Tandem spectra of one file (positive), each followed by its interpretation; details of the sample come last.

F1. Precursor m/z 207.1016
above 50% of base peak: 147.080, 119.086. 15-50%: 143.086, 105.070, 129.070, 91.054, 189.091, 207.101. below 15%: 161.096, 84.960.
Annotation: The ion is C12H15O3+. Retention time: 72 s.
Candidates for C12H14O3 [M+H]+, with the chance of each: CC(=O)C=CC=CC=CC1CCC(=O)O1 (in silico) 0.06; 1,5,5a,6,7,8a,9,9a-octahydroazuleno[6,7-b]furan-2,8-dione, O=C1CC2CC3C(=O)CCC3CC=C2O1 0.06; something else 0.88
Annotated peaks: m/z 207.101 C12H15O3+ precursor; m/z 189.091 C12H13O2+ (H2O lost); m/z 161.096 C11H13O+ (CH2O2 lost); m/z 147.080 C10H11O+ (C2H4O2 lost); m/z 143.086 C11H11+ (CH2O2 + H2O lost); m/z 129.070 C10H9+ (C2H6O3 lost); m/z 119.086 C9H11+ (C3H4O3 lost); m/z 105.070 C8H9+; m/z 91.054 C7H7+

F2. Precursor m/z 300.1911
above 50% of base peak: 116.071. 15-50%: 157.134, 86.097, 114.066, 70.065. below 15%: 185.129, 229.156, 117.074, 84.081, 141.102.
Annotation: Likely formula C14H25N3O4 ([M+H]+, ion C14H26N3O4+). Retention time: 73 s.
Candidates for C14H25N3O4 [M+H]+, with the chance of each: Ala-Ile-Pro, CCC(C)C(NC(=O)C(C)N)C(=O)N1CCCC1C(=O)O 0.34; Ala-Leu-Pro, CC(C)CC(NC(=O)C(C)N)C(=O)N1CCCC1C(=O)O 0.09; Leu-Ala-Pro, CC(C)CC(N)C(=O)NC(C)C(=O)N1CCCC1C(=O)O 0.04; something else 0.53
Annotated peaks: m/z 229.156 C11H21N2O3+ (C3H5NO lost); m/z 185.129 C9H17N2O2+; m/z 157.134 C8H17N2O+; m/z 116.071 C5H10NO2+; m/z 114.066 C4H8N3O+; m/z 86.097 C5H12N+; m/z 70.065 C4H8N+

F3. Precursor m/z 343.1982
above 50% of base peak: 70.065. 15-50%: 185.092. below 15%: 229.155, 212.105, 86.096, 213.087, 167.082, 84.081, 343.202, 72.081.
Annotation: Likely formula C15H26N4O5 ([M+H]+, ion C15H27N4O5+). Retention time: 74 s.
Annotated peaks: m/z 343.202 C15H27N4O5+ precursor; m/z 229.155 C11H21N2O3+; m/z 213.087 C9H13N2O4+; m/z 185.092 C8H13N2O3+; m/z 167.082 C8H11N2O2+; m/z 86.096 C5H12N+; m/z 84.081 C5H10N+; m/z 72.081 C4H10N+; m/z 70.065 C4H8N+

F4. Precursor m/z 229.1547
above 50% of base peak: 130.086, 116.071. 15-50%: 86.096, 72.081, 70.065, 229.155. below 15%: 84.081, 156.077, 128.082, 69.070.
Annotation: The ion is C11H21N2O3+. Retention time: 74 s.
Annotated peaks: m/z 229.155 C11H21N2O3+ precursor; m/z 130.086 C6H12NO2+ (C5H9NO lost); m/z 116.071 C5H10NO2+; m/z 86.096 C5H12N+; m/z 84.081 C5H10N+; m/z 72.081 C4H10N+; m/z 70.065 C4H8N+

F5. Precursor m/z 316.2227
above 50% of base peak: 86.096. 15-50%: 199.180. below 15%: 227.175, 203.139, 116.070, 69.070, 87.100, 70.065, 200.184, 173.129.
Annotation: Likely formula C15H29N3O4 ([M+H]+, ion C15H30N3O4+). Retention time: 76 s.
Candidates for C15H29N3O4 [M+H]+, with the chance of each: Ile-Ile-Ala, CCC(C)C(N)C(=O)NC(C(=O)NC(C)C(=O)O)C(C)CC 0.09; Leu-Leu-Ala, CC(C)CC(N)C(=O)NC(CC(C)C)C(=O)NC(C)C(=O)O 0.06; Ile-Leu-Ala, CCC(C)C(N)C(=O)NC(CC(C)C)C(=O)NC(C)C(=O)O 0.06; Leu-Ile-Ala, CCC(C)C(NC(=O)C(N)CC(C)C)C(=O)NC(C)C(=O)O 0.05; something else 0.74
Annotated peaks: m/z 227.175 C12H23N2O2+ (C3H7NO2 lost); m/z 203.139 C9H19N2O3+; m/z 199.180 C11H23N2O+; m/z 86.096 C5H12N+

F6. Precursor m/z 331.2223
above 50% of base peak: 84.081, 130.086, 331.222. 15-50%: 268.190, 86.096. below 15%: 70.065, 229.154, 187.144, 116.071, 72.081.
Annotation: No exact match. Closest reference: Lys-C8:0, CCCCCCCC(=O)NC(CCCCN)C(=O)O ([M+H]+ 273.2173), shifted by +58.0055 (+C2H2O2). That gives C16H30N2O5 ([M+H]+). The link is tentative. Retention time: 76 s.
Annotated peaks: m/z 331.222 C16H31N2O5+ precursor; m/z 268.190 C15H26NO3+ (CH5NO2 lost); m/z 130.086 C6H12NO2+; m/z 116.071 C5H10NO2+; m/z 86.096 C5H12N+; m/z 84.081 C5H10N+; m/z 72.081 C4H10N+; m/z 70.065 C4H8N+

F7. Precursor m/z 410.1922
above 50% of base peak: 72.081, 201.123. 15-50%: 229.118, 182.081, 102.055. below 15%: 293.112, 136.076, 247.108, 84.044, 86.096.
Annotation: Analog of Glu-Val-Phe (CC(C)C(NC(=O)C(N)CCC(=O)O)C(=O)NC(Cc1ccccc1)C(=O)O); mass difference +15.9949, +O. So [M+H]+ of C19H27N3O7. Treat the relationship as a lead only. Retention time: 77 s.
Annotated peaks: m/z 229.118 C10H17N2O4+; m/z 201.123 C9H17N2O3+; m/z 182.081 C9H12NO3+; m/z 136.076 C8H10NO+; m/z 102.055 C4H8NO2+; m/z 86.096 C5H12N+; m/z 84.044 C4H6NO+; m/z 72.081 C4H10N+

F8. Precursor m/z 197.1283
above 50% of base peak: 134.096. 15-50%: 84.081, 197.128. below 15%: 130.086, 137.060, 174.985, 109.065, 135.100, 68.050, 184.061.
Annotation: The ion is C10H17N2O2+. Likely class: Carboxylic acids and derivatives. Retention time: 80 s.
Annotated peaks: m/z 197.128 C10H17N2O2+ precursor; m/z 137.060 C8H9O2+ (C2H8N2 lost); m/z 134.096 C9H12N+ (CH5NO2 lost); m/z 130.086 C6H12NO2+ (C4H5N lost); m/z 109.065 C7H9O+ (C3H8N2O lost); m/z 84.081 C5H10N+

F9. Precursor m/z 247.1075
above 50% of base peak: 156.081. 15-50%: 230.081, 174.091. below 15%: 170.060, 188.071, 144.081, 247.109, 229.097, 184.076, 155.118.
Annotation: Likely formula C13H14N2O3 ([M+H]+, ion C13H15N2O3+). Retention time: 80 s.
Candidates for C13H14N2O3 [M+H]+, with the chance of each: O=C(O)C1Cc2c([nH]c3ccccc23)C(CO)N1 0.43; 2-amino-5-(1H-indol-3-yl)-4-oxopentanoic acid, NC(CC(=O)Cc1c[nH]c2ccccc12)C(=O)O 0.04; something else 0.53
Annotated peaks: m/z 247.109 C13H15N2O3+ precursor; m/z 230.081 C13H12NO3+ (NH3 lost); m/z 229.097 C13H13N2O2+ (H2O lost); m/z 188.071 C11H10NO2+ (C2H5NO lost); m/z 184.076 C12H10NO+ (CH5NO2 lost); m/z 174.091 C11H12NO+ (C2H3NO2 lost); m/z 170.060 C11H8NO+ (C2H7NO2 lost); m/z 156.081 C11H10N+ (C2H5NO3 lost); m/z 144.081 C10H10N+

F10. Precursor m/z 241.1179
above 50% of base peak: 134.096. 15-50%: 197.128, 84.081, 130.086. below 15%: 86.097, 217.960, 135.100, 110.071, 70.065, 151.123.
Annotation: Likely formula C11H16N2O4 ([M+H]+, ion C11H17N2O4+). Likely class: Carboxylic acids and derivatives. Retention time: 81 s.
Candidates for C11H16N2O4 [M+H]+, with the chance of each: NC(CCCCn1cccc1C(=O)O)C(=O)O (in silico) 0.12; something else 0.88
Annotated peaks: m/z 197.128 C10H17N2O2+ (CO2 lost); m/z 134.096 C9H12N+; m/z 130.086 C6H12NO2+; m/z 86.097 C5H12N+; m/z 84.081 C5H10N+

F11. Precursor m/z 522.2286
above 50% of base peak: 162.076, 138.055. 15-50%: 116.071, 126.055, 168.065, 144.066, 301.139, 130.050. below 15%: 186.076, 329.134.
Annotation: Likely formula C21H35N3O12 ([M+H]+, ion C21H36N3O12+). Retention time: 82 s.
Candidates for C21H35N3O12 [M+H]+, with the chance of each: COC(=O)CCC(NC(=O)C(C)NC(=O)C(C)OC1C(O)C(CO)OC(OC)C1NC(C)=O)C(=O)O (in silico) 0.14; CCOC(=O)C(CCC(=O)O)NC(=O)C(C)NC(=O)C(C)OC1C(O)C(CO)OC(O)C1NC(C)=O 0.13; COC(=O)CCC(NC(=O)C(C)NC(=O)C(C)OC1C(O)C(CO)OC(O)C1NC(C)=O)C(=O)OC 0.07; something else 0.66
Annotated peaks: m/z 329.134 C14H21N2O7+; m/z 301.139 C13H21N2O6+; m/z 186.076 C8H12NO4+; m/z 168.065 C8H10NO3+; m/z 162.076 C6H12NO4+; m/z 144.066 C6H10NO3+; m/z 138.055 C7H8NO2+; m/z 130.050 C5H8NO3+; m/z 126.055 C6H8NO2+; m/z 116.071 C5H10NO2+

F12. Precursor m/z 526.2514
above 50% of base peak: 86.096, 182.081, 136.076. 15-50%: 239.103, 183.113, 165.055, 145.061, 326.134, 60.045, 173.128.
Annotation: Likely formula C23H35N5O9 ([M+H]+, ion C23H36N5O9+). Retention time: 82 s.
Candidates for C23H35N5O9 [M+H]+, with the chance of each: CC(C)CC(N)C(=O)NC(CO)C(=O)NC(CO)C(=O)NCC(=O)NC(Cc1ccc(O)cc1)C(=O)O (in silico) 0.21; something else 0.79
Annotated peaks: m/z 326.134 C14H20N3O6+; m/z 239.103 C11H15N2O4+; m/z 183.113 C9H15N2O2+; m/z 182.081 C9H12NO3+; m/z 173.128 C8H17N2O2+; m/z 165.055 C9H9O3+; m/z 145.061 C5H9N2O3+; m/z 136.076 C8H10NO+; m/z 86.096 C5H12N+; m/z 60.045 C2H6NO+

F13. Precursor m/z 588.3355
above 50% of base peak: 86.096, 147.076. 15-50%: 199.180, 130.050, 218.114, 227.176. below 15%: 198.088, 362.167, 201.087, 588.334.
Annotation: Likely formula C25H45N7O9 ([M+H]+, ion C25H46N7O9+). Retention time: 83 s.
Annotated peaks: m/z 588.334 C25H46N7O9+ precursor; m/z 362.167 C13H24N5O7+; m/z 227.176 C12H23N2O2+; m/z 201.087 C8H13N2O4+; m/z 199.180 C11H23N2O+; m/z 198.088 C8H12N3O3+; m/z 147.076 C5H11N2O3+; m/z 130.050 C5H8NO3+; m/z 86.096 C5H12N+

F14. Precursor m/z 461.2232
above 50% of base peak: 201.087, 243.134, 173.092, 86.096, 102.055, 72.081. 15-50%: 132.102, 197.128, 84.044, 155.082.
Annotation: Likely formula C19H32N4O9 ([M+H]+, ion C19H33N4O9+). Likely class: Polypeptides. Retention time: 85 s.
Annotated peaks: m/z 243.134 C11H19N2O4+; m/z 201.087 C8H13N2O4+; m/z 197.128 C10H17N2O2+; m/z 173.092 C7H13N2O3+; m/z 155.082 C7H11N2O2+; m/z 132.102 C6H14NO2+; m/z 102.055 C4H8NO2+; m/z 86.096 C5H12N+; m/z 84.044 C4H6NO+; m/z 72.081 C4H10N+

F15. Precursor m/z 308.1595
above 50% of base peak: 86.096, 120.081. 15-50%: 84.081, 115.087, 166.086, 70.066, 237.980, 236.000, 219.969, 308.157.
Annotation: Likely formula C15H21N3O4 ([M+H]+, ion C15H22N3O4+). Retention time: 92 s.
Annotated peaks: m/z 166.086 C9H12NO2+; m/z 120.081 C8H10N+; m/z 115.087 C5H11N2O+; m/z 86.096 C5H12N+; m/z 84.081 C5H10N+; m/z 70.066 C4H8N+

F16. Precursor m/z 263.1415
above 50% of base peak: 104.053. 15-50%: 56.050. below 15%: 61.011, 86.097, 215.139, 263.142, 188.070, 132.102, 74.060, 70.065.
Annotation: Likely formula C11H22N2O3S ([M+H]+, ion C11H23N2O3S+). Likely class: Carboxylic acids and derivatives. Retention time: 96 s.
Candidates for C11H22N2O3S [M+H]+, with the chance of each: methionylisoleucine, CCC(C)C(NC(=O)C(N)CCSC)C(=O)O 0.30; Met-Leu, CSCCC(N)C(=O)NC(CC(C)C)C(=O)O 0.17; something else 0.53
Annotated peaks: m/z 263.142 C11H23N2O3S+ precursor; m/z 215.139 C10H19N2O3+ (CH4S lost); m/z 132.102 C6H14NO2+; m/z 104.053 C4H10NS+; m/z 86.097 C5H12N+; m/z 74.060 C3H8NO+; m/z 70.065 C4H8N+; m/z 61.011 C2H5S+; m/z 56.050 C3H6N+

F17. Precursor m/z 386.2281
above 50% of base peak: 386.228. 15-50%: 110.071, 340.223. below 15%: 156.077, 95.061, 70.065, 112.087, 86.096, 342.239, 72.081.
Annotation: Level 3: related to the [M+H]+ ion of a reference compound, CCCCCC(C)NC(Cc1cnc[nH]1)C(=O)O, with +C5H8O4 (+132.0423 Da). Ion C18H32N3O6+, neutral C18H31N3O6. The link is tentative. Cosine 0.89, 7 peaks. Retention time: 97 s.
Annotated peaks: m/z 386.228 C18H32N3O6+ precursor; m/z 342.239 C17H32N3O4+ (CO2 lost); m/z 340.223 C17H30N3O4+ (CH2O2 lost); m/z 156.077 C6H10N3O2+; m/z 112.087 C5H10N3+; m/z 110.071 C5H8N3+; m/z 95.061 C5H7N2+

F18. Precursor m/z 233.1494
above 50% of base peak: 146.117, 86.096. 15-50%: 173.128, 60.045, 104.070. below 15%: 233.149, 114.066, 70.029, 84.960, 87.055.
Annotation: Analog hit: Ser-Ile | CCC(C)C(NC(=O)C(N)CO)C(=O)O | [M+H]+ | delta +14.0157 | +CH2. That gives C10H20N2O4 ([M+H]+). Reads as one more CH2 (methylated form or homolog). The formula is firmer than the structure. Retention time: 99 s.
Annotated peaks: m/z 233.149 C10H21N2O4+ precursor; m/z 173.128 C8H17N2O2+ (C2H4O2 lost); m/z 146.117 C7H16NO2+ (C3H5NO2 lost); m/z 87.055 C3H7N2O+; m/z 86.096 C5H12N+; m/z 60.045 C2H6NO+

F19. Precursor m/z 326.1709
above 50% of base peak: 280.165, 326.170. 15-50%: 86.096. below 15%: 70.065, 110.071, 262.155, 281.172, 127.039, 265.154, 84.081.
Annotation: Likely formula C15H23N3O5 ([M+H]+, ion C15H24N3O5+). Retention time: 100 s.
Annotated peaks: m/z 326.170 C15H24N3O5+ precursor; m/z 280.165 C14H22N3O3+ (CH2O2 lost); m/z 265.154 C14H21N2O3+ (CH3NO2 lost); m/z 262.155 C14H20N3O2+ (CH2O2 + H2O lost); m/z 127.039 C6H7O3+; m/z 110.071 C5H8N3+; m/z 86.096 C5H12N+; m/z 84.081 C5H10N+; m/z 70.065 C4H8N+

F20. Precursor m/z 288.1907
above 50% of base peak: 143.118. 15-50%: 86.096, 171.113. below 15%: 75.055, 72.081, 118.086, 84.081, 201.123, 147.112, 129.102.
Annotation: Likely formula C13H25N3O4 ([M+H]+, ion C13H26N3O4+). Retention time: 100 s.
Candidates for C13H25N3O4 [M+H]+, with the chance of each: Gly-Ile-Val, CCC(C)C(NC(=O)CN)C(=O)NC(C(=O)O)C(C)C 0.23; Gly-Leu-Val, CC(C)CC(NC(=O)CN)C(=O)NC(C(=O)O)C(C)C 0.07; something else 0.70
Annotated peaks: m/z 201.123 C9H17N2O3+ (C4H9NO lost); m/z 171.113 C8H15N2O2+; m/z 143.118 C7H15N2O+; m/z 118.086 C5H12NO2+; m/z 86.096 C5H12N+; m/z 84.081 C5H10N+; m/z 75.055 C2H7N2O+; m/z 72.081 C4H10N+

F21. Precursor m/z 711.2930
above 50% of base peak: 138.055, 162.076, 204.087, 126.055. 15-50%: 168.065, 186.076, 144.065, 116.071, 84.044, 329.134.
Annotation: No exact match. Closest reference: (NAG)(NAM)-Ae, CC(=O)NC1C(OC2C(CO)OC(O)C(NC(C)=O)C2OC(C)C(=O)NC(C)C(=O)NC(CCC(=O)O)C(=O)O)OC(CO)C(O)C1O ([M+H]+ 697.2774), shifted by +14.0157 (+CH2). Ion C28H47N4O17+, neutral C28H46N4O17. Suggests one more CH2 (methylated form or homolog). The scaffold is a hypothesis. Retention time: 100 s.
Annotated peaks: m/z 204.087 C8H14NO5+; m/z 186.076 C8H12NO4+; m/z 168.065 C8H10NO3+; m/z 162.076 C6H12NO4+; m/z 144.065 C6H10NO3+; m/z 138.055 C7H8NO2+; m/z 126.055 C6H8NO2+; m/z 116.071 C5H10NO2+; m/z 84.044 C4H6NO+

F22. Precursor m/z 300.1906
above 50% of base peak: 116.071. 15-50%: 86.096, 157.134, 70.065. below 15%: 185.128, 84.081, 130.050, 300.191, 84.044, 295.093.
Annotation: Likely formula C14H25N3O4 ([M+H]+, ion C14H26N3O4+). Likely class: Carboxylic acids and derivatives. Retention time: 101 s.
Candidates for C14H25N3O4 [M+H]+, with the chance of each: Ala-Ile-Pro, CCC(C)C(NC(=O)C(C)N)C(=O)N1CCCC1C(=O)O 0.11; Ala-Leu-Pro, CC(C)CC(NC(=O)C(C)N)C(=O)N1CCCC1C(=O)O 0.09; something else 0.80
Annotated peaks: m/z 300.191 C14H26N3O4+ precursor; m/z 185.128 C9H17N2O2+; m/z 157.134 C8H17N2O+; m/z 130.050 C5H8NO3+; m/z 116.071 C5H10NO2+; m/z 86.096 C5H12N+; m/z 84.081 C5H10N+; m/z 70.065 C4H8N+

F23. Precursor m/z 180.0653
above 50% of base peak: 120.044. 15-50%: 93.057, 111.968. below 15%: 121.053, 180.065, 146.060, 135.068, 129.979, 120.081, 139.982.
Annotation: Likely formula C9H9NO3 ([M+H]+, ion C9H10NO3+). Retention time: 102 s.
Annotated peaks: m/z 180.065 C9H10NO3+ precursor; m/z 121.053 C7H7NO+•; m/z 120.044 C7H6NO+ (C2H4O2 lost); m/z 93.057 C6H7N+•

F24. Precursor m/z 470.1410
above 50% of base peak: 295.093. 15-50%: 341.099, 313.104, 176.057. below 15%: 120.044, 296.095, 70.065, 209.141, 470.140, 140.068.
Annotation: Likely formula C20H19N7O7 ([M+H]+, ion C20H20N7O7+). Retention time: 102 s.
Candidates for C20H19N7O7 [M+H]+, with the chance of each: N=c1nc(O)c2nc(CN(C=O)c3ccc(C(=O)NC(CCC(=O)O)C(=O)O)cc3)cnc2[nH]1 0.45; something else 0.55
Annotated peaks: m/z 470.140 C20H20N7O7+ precursor; m/z 341.099 C15H13N6O4+; m/z 176.057 C7H6N5O+; m/z 120.044 C7H6NO+

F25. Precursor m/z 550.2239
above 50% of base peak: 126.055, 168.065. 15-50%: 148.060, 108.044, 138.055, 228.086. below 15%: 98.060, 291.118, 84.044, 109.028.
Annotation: The ion is C22H36N3O13+. Retention time: 103 s.
Annotated peaks: m/z 291.118 C11H19N2O7+; m/z 228.086 C10H14NO5+; m/z 168.065 C8H10NO3+; m/z 148.060 C5H10NO4+; m/z 138.055 C7H8NO2+; m/z 126.055 C6H8NO2+; m/z 109.028 C6H5O2+; m/z 108.044 C6H6NO+; m/z 98.060 C5H8NO+; m/z 84.044 C4H6NO+

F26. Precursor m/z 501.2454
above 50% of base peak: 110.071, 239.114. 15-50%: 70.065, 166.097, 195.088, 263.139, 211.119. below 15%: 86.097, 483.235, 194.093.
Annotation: Likely formula C24H32N6O6 ([M+H]+, ion C24H33N6O6+). Likely class: Polypeptides. Retention time: 103 s.
Candidates for C24H32N6O6 [M+H]+, with the chance of each: CC(O)C(NC(=O)C(N)Cc1cnc[nH]1)C(=O)N1CCCC1C(=O)NC(Cc1ccccc1)C(=O)O (in silico) 0.21; something else 0.79
Annotated peaks: m/z 483.235 C24H31N6O5+ (H2O lost); m/z 263.139 C14H19N2O3+; m/z 239.114 C10H15N4O3+; m/z 211.119 C9H15N4O2+; m/z 195.088 C8H11N4O2+; m/z 194.093 C9H12N3O2+; m/z 166.097 C8H12N3O+; m/z 110.071 C5H8N3+; m/z 86.097 C5H12N+; m/z 70.065 C4H8N+

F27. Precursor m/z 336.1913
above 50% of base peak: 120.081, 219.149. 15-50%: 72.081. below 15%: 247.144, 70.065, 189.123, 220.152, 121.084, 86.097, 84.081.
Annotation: Likely formula C17H25N3O4 ([M+H]+, ion C17H26N3O4+). Retention time: 106 s.
Candidates for C17H25N3O4 [M+H]+, with the chance of each: Phe-Val-Ala, CC(NC(=O)C(NC(=O)C(N)Cc1ccccc1)C(C)C)C(=O)O 0.45; Phe-Ala-Val, CC(NC(=O)C(N)Cc1ccccc1)C(=O)NC(C(=O)O)C(C)C 0.08; something else 0.47
Annotated peaks: m/z 247.144 C14H19N2O2+ (C3H7NO2 lost); m/z 219.149 C13H19N2O+; m/z 189.123 C8H17N2O3+; m/z 120.081 C8H10N+; m/z 72.081 C4H10N+; m/z 70.065 C4H8N+

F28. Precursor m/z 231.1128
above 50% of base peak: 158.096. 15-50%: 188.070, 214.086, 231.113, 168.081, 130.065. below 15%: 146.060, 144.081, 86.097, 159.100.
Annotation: Level 2: Tetrahydroharman-3-carboxylic acid | C13H14N2O2 | [M+H]+ | N1C(C(=O)O)Cc2c([nH]c3ccccc23)C1C. Retention time: 107 s.
Annotated peaks: m/z 231.113 C13H15N2O2+ precursor; m/z 214.086 C13H12NO2+ (NH3 lost); m/z 188.070 C11H10NO2+ (C2H5N lost); m/z 168.081 C12H10N+ (CH5NO2 lost); m/z 158.096 C11H12N+ (C2H3NO2 lost); m/z 146.060 C9H8NO+ (C4H7NO lost); m/z 144.081 C10H10N+ (C3H5NO2 lost); m/z 130.065 C9H8N+ indolylmethyl (quinolinium)

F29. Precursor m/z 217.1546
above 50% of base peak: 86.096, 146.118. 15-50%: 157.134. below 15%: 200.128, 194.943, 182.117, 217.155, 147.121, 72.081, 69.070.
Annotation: Likely formula C10H20N2O3 ([M+H]+, ion C10H21N2O3+). Likely class: Carboxylic acids and derivatives. Retention time: 107 s.
Annotated peaks: m/z 217.155 C10H21N2O3+ precursor; m/z 200.128 C10H18NO3+ (NH3 lost); m/z 182.117 C10H16NO2+ (H2O + NH3 lost); m/z 157.134 C8H17N2O+ (C2H4O2 lost); m/z 146.118 C7H16NO2+ (C3H5NO lost); m/z 86.096 C5H12N+

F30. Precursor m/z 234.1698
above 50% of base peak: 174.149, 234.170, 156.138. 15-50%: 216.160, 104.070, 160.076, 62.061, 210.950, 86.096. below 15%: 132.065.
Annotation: The ion is C11H24NO4+. Retention time: 108 s.
Annotated peaks: m/z 234.170 C11H24NO4+ precursor; m/z 216.160 C11H22NO3+ (H2O lost); m/z 174.149 C9H20NO2+ (C2H4O2 lost); m/z 156.138 C9H18NO+ (C2H6O3 lost); m/z 132.065 C5H10NO3+; m/z 104.070 C4H10NO2+; m/z 86.096 C5H12N+; m/z 62.061 C2H8NO+

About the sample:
Organism: Mus musculus
Instrument: Q Exactive
Preparation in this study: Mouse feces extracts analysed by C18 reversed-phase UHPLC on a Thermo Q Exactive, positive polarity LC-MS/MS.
Run details: genotype: wild type; material: feces; medium: normal chow diet
Dataset: SEED - Fpr1
Accession: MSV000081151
